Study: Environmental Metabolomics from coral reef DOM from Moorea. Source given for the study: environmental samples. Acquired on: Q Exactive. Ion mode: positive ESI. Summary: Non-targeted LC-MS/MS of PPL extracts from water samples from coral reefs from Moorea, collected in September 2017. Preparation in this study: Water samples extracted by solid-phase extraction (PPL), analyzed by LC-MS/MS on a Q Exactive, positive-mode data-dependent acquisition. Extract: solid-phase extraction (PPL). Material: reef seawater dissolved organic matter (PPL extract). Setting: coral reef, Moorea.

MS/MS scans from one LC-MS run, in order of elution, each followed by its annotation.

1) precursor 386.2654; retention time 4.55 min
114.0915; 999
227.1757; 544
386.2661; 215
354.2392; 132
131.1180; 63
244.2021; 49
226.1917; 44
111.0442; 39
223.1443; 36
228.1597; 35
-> Ion C19H36N3O5+, likely [M+H]+ of C19H35N3O5; structure open. Likely class: Fatty Acyls.

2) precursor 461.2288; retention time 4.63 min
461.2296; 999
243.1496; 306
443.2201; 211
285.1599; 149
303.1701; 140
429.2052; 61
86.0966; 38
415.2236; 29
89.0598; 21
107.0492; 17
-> Tentative composition C24H33N2O7+.

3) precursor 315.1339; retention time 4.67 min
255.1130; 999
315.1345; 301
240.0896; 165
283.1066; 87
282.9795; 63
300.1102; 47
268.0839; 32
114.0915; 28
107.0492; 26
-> Ion formula C17H19N2O4+; adduct and structure open.

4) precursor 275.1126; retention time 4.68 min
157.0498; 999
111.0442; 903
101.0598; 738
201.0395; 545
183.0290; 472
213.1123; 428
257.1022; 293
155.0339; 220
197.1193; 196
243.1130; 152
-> Ion C12H19O7+, likely [M+H]+ of C12H18O7; structure open.

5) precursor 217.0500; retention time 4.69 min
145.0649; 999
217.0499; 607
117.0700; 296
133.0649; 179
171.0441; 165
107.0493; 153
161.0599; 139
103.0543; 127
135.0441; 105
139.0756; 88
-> Ion formula C12H9O4+; adduct and structure open.

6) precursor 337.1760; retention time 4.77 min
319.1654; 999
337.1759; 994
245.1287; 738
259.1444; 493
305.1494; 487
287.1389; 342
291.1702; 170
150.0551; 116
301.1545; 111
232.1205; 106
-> Ion C17H25N2O5+, likely [M+H]+ of C17H24N2O5; structure open.

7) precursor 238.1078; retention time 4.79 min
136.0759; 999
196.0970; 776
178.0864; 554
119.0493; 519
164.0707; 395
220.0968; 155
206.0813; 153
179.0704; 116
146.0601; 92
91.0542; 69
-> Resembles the [M+H]+ spectrum of a known compound (CCOC(=O)C(Cc1ccc(O)cc1)NC(C)=O, m/z 252.1230); the precursor differs by -CH2. Ion C12H16NO4+, neutral C12H15NO4. The link is tentative.

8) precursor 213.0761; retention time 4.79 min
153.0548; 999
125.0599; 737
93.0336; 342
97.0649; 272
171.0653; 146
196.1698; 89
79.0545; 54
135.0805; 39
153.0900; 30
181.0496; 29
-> Ion C10H13O5+, likely [M+H]+ of C10H12O5; structure open.

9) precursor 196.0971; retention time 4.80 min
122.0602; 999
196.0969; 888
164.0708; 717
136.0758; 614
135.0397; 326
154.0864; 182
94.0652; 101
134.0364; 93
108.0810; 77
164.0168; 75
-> Ion formula C10H14NO3+; adduct and structure open. May be an in-source fragment of 7.

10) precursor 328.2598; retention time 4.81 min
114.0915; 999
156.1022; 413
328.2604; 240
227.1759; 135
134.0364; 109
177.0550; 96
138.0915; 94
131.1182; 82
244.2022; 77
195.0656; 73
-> Ion C17H34N3O3+, likely [M+H]+ of C17H33N3O3; structure open. Likely class: Fatty Acyls.

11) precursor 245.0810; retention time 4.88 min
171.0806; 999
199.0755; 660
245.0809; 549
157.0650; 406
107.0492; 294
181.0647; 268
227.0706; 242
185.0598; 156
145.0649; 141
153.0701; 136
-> Ion formula C14H13O4+; adduct and structure open.

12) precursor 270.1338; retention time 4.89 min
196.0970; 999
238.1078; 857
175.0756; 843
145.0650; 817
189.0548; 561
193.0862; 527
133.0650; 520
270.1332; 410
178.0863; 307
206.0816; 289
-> Ion formula C13H20NO5+; adduct and structure open.

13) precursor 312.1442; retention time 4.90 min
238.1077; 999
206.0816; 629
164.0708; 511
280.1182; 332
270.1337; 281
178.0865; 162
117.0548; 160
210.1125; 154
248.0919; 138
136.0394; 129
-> Ion formula C15H22NO6+; adduct and structure open.

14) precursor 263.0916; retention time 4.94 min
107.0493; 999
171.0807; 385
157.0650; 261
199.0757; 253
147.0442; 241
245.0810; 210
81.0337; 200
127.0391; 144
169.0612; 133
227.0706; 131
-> Ion formula C14H15O5+; adduct and structure open.

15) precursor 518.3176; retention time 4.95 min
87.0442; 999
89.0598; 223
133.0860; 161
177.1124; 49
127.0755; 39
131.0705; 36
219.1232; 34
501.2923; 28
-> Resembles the [M+NH4]+ spectrum of undecaethylene glycol (OCCOCCOCCOCCOCCOCCOCCOCCOCCOCCOCCO, m/z 520.3328); the precursor differs by -H2. So [M+NH4]+ of C22H44O12. The formula is firmer than the structure.

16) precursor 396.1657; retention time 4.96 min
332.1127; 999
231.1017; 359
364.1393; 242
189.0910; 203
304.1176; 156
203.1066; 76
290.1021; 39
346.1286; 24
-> Ion formula C19H26NO8+; adduct and structure open.

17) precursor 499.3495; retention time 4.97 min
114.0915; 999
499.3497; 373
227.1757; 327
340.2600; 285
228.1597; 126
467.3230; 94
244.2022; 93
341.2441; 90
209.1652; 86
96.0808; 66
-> Ion C25H47N4O6+, likely [M+H]+ of C25H46N4O6; structure open. Likely class: Fatty Acyls.
Chance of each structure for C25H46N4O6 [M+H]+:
COC(=O)CCCCC(=O)NCCCCCC(=O)NCCCCCC(=O)NCCCCCC(N)=O (in silico) (14%)
not listed (86%)

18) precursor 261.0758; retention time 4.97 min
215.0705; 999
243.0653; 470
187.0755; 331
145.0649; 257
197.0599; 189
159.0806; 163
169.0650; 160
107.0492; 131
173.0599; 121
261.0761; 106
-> Ion formula C14H13O5+; adduct and structure open.

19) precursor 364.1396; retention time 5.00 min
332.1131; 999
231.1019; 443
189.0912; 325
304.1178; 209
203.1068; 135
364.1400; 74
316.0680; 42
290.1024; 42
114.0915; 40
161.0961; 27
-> Ion formula C18H22NO7+; adduct and structure open. Possibly an in-source product of 16.

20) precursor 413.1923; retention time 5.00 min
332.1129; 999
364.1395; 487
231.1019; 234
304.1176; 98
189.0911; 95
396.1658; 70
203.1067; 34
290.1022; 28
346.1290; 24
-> Ion formula C19H29N2O8+; adduct and structure open.

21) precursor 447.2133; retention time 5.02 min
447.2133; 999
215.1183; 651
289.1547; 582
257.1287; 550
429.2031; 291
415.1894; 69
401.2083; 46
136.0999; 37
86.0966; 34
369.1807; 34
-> Ion C23H31N2O7+, likely [M+H]+ of C23H30N2O7; structure open.

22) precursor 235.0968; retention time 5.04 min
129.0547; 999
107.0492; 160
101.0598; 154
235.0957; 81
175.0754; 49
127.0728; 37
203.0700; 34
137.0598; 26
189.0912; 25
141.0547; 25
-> Ion formula C13H15O4+; adduct and structure open. Another ion of the same compound would help confirm this.

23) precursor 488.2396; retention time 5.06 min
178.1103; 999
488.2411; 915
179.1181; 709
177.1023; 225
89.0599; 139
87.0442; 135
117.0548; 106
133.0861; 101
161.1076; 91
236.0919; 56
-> Ion formula C25H34N3O7+; adduct and structure open. Another ion of the same compound would help confirm this.

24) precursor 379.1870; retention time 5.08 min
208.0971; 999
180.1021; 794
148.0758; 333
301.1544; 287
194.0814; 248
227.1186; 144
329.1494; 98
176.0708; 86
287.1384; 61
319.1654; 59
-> Ion C19H27N2O6+, likely [M+H]+ of C19H26N2O6; structure open.

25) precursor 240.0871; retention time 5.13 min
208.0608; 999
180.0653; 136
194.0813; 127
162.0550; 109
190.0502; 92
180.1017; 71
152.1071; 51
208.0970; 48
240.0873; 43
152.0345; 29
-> Ion C11H14NO5+, likely [M+H]+ of C11H13NO5; structure open.

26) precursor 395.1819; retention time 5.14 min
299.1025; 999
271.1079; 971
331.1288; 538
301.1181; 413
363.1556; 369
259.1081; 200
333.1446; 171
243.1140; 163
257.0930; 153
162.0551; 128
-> Ion formula C19H27N2O7+; adduct and structure open. Another ion of the same compound would help confirm this.

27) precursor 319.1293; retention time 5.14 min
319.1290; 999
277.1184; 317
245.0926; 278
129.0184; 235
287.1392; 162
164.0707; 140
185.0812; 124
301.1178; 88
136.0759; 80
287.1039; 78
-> Ion C16H19N2O5+, likely [M+H]+ of C16H18N2O5; structure open.

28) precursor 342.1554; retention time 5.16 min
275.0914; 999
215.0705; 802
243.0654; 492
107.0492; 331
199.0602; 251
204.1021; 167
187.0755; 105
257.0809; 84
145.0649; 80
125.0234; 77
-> Ion C16H24NO7+, likely [M+NH4]+ of C16H20O7; structure open.

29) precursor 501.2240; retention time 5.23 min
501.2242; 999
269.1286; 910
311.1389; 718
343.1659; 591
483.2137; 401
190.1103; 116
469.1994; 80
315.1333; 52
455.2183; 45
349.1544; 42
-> Ion formula C26H33N2O8+; adduct and structure open.

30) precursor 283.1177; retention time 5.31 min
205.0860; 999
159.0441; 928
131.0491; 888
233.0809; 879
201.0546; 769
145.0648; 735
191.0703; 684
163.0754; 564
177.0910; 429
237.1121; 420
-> Ion C14H19O6+, likely [M+H]+ of C14H18O6; structure open.

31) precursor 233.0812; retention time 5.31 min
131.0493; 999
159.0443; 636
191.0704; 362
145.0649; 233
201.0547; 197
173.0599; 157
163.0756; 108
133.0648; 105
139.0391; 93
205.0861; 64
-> Ion formula C13H13O4+; adduct and structure open. Possibly an in-source product of 30.

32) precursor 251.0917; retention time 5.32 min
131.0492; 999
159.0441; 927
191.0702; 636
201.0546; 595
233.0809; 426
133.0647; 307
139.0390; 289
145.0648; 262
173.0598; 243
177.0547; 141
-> Ion formula C13H15O5+; adduct and structure open.

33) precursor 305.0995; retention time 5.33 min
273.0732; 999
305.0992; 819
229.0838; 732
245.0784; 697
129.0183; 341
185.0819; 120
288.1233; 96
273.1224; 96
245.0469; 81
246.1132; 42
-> Ion C14H18NaO6+, likely [M+Na]+ of C14H18O6; structure open.

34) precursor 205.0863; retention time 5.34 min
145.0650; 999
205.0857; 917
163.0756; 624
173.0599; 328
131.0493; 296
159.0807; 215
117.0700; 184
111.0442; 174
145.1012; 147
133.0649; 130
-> Ion formula C12H13O3+; adduct and structure open. May be an in-source fragment of 30.

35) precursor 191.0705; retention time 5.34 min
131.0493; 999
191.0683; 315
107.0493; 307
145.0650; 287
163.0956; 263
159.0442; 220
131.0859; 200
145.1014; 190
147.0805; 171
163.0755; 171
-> Ion formula C11H11O3+; adduct and structure open. May be an in-source fragment of 30.

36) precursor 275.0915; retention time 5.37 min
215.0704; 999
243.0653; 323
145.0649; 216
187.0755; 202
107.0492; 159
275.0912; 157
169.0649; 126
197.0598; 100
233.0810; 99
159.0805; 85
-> Ion formula C15H15O5+; adduct and structure open.

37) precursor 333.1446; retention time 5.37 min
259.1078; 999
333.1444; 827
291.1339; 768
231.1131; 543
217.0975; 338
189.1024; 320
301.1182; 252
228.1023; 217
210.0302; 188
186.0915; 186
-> Tentative composition C17H21N2O5+.

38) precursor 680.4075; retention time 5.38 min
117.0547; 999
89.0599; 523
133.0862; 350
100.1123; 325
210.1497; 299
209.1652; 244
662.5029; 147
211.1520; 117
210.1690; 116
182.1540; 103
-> Ion formula C29H62NO16+; adduct and structure open. Likely class: Carboxylic acids and derivatives.
